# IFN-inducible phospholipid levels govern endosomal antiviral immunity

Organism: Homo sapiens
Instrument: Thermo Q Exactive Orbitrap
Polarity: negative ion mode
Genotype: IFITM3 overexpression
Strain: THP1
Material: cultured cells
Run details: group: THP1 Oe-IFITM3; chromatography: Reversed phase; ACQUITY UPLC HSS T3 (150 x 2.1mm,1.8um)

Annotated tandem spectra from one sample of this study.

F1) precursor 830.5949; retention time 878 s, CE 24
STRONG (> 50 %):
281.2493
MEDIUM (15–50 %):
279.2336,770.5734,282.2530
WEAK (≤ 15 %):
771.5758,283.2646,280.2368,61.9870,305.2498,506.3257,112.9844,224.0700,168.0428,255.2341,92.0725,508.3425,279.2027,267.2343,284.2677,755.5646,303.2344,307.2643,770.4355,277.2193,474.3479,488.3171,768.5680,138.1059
[M+HCOO]- of PC 18:1_18:1, C44H84NO8P (rule-based lipid annotation).
Annotated peaks: m/z 279.2336 C18H31O2-; m/z 281.2493 C18H33O2-; m/z 283.2646 C18H35O2-; m/z 305.2498 C20H33O2-; m/z 506.3257 C25H49NO7P-; m/z 770.5734 C43H81NO8P- (C2H4O2 lost)

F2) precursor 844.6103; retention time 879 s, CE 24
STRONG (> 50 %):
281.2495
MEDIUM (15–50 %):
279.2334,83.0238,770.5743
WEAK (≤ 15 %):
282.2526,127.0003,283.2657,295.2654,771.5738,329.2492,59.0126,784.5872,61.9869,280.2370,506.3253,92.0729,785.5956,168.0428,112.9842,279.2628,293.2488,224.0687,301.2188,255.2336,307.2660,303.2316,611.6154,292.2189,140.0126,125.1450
C46H87NO10P-; most likely C44H84NO8P as [M+CH3COO]-. No structure assigned. Likely class: Glycerophospholipids.
Annotated peaks: m/z 279.2334 C18H31O2-; m/z 281.2495 C18H33O2-; m/z 283.2657 C18H35O2-; m/z 295.2654 C19H35O2-; m/z 329.2492 C22H33O2-; m/z 770.5743 C43H81NO8P- (C3H6O2 lost); m/z 784.5872 C44H83NO8P- (C2H4O2 lost)

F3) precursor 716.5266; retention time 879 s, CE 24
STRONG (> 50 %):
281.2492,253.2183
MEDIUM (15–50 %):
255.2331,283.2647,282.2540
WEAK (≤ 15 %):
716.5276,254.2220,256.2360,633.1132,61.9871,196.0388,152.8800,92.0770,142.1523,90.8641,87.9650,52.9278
[M-H]- of PE 34:1, C39H76NO8P (rule-based lipid annotation). Only the total of carbons and double bonds is known.
Annotated peaks: m/z 196.0388 C5H11NO5P-; m/z 253.2183 C16H29O2-; m/z 255.2331 C16H31O2-; m/z 281.2492 C18H33O2-; m/z 283.2647 C18H35O2-; m/z 716.5276 precursor

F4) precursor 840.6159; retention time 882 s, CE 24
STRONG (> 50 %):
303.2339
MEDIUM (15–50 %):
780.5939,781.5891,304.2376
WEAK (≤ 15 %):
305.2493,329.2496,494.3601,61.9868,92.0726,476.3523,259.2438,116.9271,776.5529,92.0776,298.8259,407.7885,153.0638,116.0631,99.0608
C47H87NO9P-; most likely C46H86NO7P as [M+HCOO]-. No structure assigned.
Annotated peaks: m/z 92.0726 C3H10NO2-; m/z 259.2438 C19H31-; m/z 303.2339 C20H31O2-; m/z 305.2493 C20H33O2-; m/z 329.2496 C22H33O2-; m/z 476.3523 C25H51NO5P-; m/z 780.5939 C45H83NO7P- (C2H4O2 lost)

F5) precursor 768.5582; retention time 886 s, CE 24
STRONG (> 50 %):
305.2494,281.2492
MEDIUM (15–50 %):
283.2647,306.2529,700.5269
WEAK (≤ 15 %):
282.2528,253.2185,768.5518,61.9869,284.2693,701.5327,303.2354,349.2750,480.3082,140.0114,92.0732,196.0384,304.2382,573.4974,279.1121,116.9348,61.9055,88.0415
[M-H]- of PE 18:0_20:3, C43H80NO8P (rule-based lipid annotation).
Annotated peaks: m/z 140.0114 C2H7NO4P-; m/z 196.0384 C5H11NO5P-; m/z 253.2185 C16H29O2-; m/z 281.2492 C18H33O2-; m/z 283.2647 C18H35O2-; m/z 305.2494 C20H33O2-; m/z 349.2750 C22H37O3-; m/z 768.5518 precursor

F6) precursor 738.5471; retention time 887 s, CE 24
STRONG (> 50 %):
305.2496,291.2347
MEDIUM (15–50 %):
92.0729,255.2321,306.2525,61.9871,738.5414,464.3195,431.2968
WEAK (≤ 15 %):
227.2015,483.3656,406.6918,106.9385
Ion formula C42H77NO7P-; adduct and structure open.
Annotated peaks: m/z 227.2015 C14H27O2-; m/z 305.2496 C20H33O2-; m/z 738.5414 precursor

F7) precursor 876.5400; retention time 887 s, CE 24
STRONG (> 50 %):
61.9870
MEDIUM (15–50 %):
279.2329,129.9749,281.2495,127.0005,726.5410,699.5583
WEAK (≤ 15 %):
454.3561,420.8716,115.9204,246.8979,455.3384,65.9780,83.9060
No confident match or formula.

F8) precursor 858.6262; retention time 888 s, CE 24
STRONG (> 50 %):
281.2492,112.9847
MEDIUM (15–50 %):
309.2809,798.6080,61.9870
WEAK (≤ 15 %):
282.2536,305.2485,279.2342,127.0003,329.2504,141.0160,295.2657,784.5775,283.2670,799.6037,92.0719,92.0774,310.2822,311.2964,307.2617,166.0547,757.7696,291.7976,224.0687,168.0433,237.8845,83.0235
Lipid: PC 18:1_20:1 (C46H88NO8P, [M+HCOO]-).
Annotated peaks: m/z 92.0719 C3H10NO2-; m/z 279.2342 C18H31O2-; m/z 281.2492 C18H33O2-; m/z 295.2657 C19H35O2-; m/z 305.2485 C20H33O2-; m/z 309.2809 C20H37O2-; m/z 311.2964 C20H39O2-
